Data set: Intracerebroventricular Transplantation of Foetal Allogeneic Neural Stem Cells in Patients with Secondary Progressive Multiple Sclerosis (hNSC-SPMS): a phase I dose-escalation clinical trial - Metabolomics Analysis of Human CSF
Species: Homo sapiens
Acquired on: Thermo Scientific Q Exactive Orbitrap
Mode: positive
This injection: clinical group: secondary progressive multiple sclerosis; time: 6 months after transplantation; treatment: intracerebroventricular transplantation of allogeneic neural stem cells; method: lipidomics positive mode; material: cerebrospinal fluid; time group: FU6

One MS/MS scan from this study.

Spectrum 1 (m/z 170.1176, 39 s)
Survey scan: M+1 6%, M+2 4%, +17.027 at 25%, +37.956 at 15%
57.0299; 9
83.1061; 11
95.0496; 17 = C6H7O+ (C3H9NO lost)
126.0915; 46 = C7H12NO+ (C2H4O lost)
170.1173; 100 = precursor

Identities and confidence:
1 (170.1176): The ion is C9H16NO2+.
Structure candidates, most likely first: 0.07 5-(ethenoxymethyl)-7-oxabicyclo[2.2.1]heptan-2-amine, C=COCC1CC2OC1CC2N as [M+H]+; 0.03 6,6-dimethyl-2-oxa-6-azoniatricyclo[3.3.1.03,7]nonan-4-ol, C[N+]1(C)C2CC3CC1C(O3)C2O as [M]+; 0.03 CC1OC(C)(C)C2CCC(=O)N12 as [M+H]+; 0.87 not listed
